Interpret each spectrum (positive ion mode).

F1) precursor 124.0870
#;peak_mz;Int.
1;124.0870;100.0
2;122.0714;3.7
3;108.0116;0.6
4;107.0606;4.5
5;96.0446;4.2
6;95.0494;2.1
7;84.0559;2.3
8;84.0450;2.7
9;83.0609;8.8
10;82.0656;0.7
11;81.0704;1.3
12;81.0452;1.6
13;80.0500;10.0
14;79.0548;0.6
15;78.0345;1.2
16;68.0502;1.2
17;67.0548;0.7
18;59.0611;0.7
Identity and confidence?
The ion is C6H10N3+. Retention time: 3.2 min.
Fragment ions: 59.0611 = C2H7N2+ (loss of C4H3N) | 67.0548 = C5H7+ (loss of CH3N3) | 68.0502 = C4H6N+ (loss of C2H4N2) | 78.0345 = C5H4N+ (loss of CH6N2) | 80.0500 = C5H6N+ (loss of CH4N2) | 81.0452 = C4H5N2+ (loss of C2H5N) | 82.0656 = C5H8N+ (loss of CH2N2) | 83.0609 = C4H7N2+ (loss of C2H3N) | 84.0559 = C3H6N3+ (loss of C3H4) | 107.0606 = C6H7N2+ (loss of NH3) | 124.0870 = C6H10N3+ precursor

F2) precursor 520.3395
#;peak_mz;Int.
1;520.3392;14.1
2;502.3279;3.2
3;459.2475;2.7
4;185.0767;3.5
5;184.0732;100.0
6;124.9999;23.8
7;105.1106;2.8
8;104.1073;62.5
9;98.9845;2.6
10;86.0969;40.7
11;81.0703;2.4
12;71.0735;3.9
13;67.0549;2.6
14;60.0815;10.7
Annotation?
Level 3: LPC 18:2 | C26H50NO7P | [M+H]+. Double-bond position and branching are not determined. Retention time: 3.2 min.
Fragment ions: 60.0815 = C3H10N+ | 86.0969 = C5H12N+ | 104.1073 = C5H14NO+ | 124.9999 = C2H6O4P+ | 184.0732 = C5H15NO4P+ | 520.3392 = C26H51NO7P+ precursor

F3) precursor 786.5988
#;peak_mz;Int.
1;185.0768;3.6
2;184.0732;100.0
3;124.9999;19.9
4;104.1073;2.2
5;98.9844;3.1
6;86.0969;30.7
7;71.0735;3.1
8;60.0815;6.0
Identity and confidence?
Fragments are those of a phosphatidylcholine. Mass fits PC 36:2, C44H84NO8P, as [M+H]+. Sum composition; the individual chains are not resolved. Retention time: 3.2 min.
Fragment ions: 60.0815 = C3H10N+ | 86.0969 = C5H12N+ | 124.9999 = C2H6O4P+ | 184.0732 = C5H15NO4P+

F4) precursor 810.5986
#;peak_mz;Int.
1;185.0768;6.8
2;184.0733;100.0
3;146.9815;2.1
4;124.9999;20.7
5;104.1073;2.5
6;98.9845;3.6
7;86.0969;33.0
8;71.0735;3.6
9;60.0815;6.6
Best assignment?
Likely formula C46H84NO8P ([M+H]+, ion C46H85NO8P+). Class: Glycerophospholipids. Retention time: 3.3 min.
Fragment ions: 60.0815 = C3H10N+ | 86.0969 = C5H12N+ | 124.9999 = C2H6O4P+ | 184.0733 = C5H15NO4P+

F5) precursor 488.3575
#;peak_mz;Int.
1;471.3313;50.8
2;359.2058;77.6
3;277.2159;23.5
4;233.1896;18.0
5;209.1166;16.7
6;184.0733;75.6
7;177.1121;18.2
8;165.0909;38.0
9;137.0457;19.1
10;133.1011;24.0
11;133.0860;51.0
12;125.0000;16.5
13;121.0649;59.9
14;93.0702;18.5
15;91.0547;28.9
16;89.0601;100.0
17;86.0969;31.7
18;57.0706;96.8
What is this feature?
The ion is best explained as C26H50NO7+. Retention time: 3.3 min.
Fragment ions: 57.0706 = C4H9+ | 91.0547 = C7H7+ | 93.0702 = C7H9+ | 121.0649 = C8H9O+ | 133.1011 = C10H13+ | 137.0457 = C4H9O5+ | 165.0909 = C10H13O2+ | 184.0733 = C9H12O4+• | 233.1896 = C16H25O+ | 359.2058 = C18H31O7+ | 471.3313 = C26H47O7+ (loss of NH3)

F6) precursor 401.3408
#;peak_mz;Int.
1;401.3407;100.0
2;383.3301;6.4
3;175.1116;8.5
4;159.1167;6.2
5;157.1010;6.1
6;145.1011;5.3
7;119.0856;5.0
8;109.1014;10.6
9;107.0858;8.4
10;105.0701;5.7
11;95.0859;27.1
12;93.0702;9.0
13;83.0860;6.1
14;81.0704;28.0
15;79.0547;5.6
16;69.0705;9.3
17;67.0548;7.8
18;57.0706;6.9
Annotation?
The ion is C27H45O2+. Class: Steroids and steroid derivatives. Retention time: 3.3 min.
Fragment ions: 57.0706 = C4H9+ | 67.0548 = C5H7+ | 69.0705 = C5H9+ | 79.0547 = C6H7+ | 81.0704 = C6H9+ | 83.0860 = C6H11+ | 93.0702 = C7H9+ | 95.0859 = C7H11+ | 105.0701 = C8H9+ | 107.0858 = C8H11+ | 109.1014 = C8H13+ | 119.0856 = C9H11+ | 145.1011 = C11H13+ | 157.1010 = C12H13+ | 159.1167 = C12H15+ | 175.1116 = C12H15O+ | 383.3301 = C27H43O+ (loss of H2O) | 401.3407 = C27H45O2+ precursor

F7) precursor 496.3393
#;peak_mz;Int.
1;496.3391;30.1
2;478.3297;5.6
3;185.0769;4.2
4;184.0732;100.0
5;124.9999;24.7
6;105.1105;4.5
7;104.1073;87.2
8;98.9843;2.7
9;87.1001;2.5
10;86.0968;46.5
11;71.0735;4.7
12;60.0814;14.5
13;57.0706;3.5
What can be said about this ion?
Lipid: LPC 16:0 (C24H50NO7P, [M+H]+). Retention time: 3.3 min.
Fragment ions: 60.0814 = C3H10N+ | 86.0968 = C5H12N+ | 104.1073 = C5H14NO+ | 124.9999 = C2H6O4P+ | 184.0732 = C5H15NO4P+ | 478.3297 = C24H49NO6P+ (loss of H2O) | 496.3391 = C24H51NO7P+ precursor

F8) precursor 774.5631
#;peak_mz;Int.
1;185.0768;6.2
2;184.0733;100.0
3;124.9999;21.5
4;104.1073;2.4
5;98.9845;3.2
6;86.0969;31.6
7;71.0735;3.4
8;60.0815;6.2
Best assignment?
The ion is C42H81NO9P+. Class: Glycerophospholipids. Retention time: 3.3 min.
Fragment ions: 60.0815 = C3H10N+ | 86.0969 = C5H12N+ | 124.9999 = C2H6O4P+ | 184.0733 = C5H15NO4P+

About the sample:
Source: Mus musculus
Acquired on: Q Exactive
Study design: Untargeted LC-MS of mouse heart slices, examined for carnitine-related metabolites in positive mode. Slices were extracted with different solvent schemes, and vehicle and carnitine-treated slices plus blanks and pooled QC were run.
Material: heart slices
Latitude and longitude as deposited: 35.19 N, 97.44 W
Method: C8 column, positive mode, Q Exactive
Extract: methanol-water (1:1)
Data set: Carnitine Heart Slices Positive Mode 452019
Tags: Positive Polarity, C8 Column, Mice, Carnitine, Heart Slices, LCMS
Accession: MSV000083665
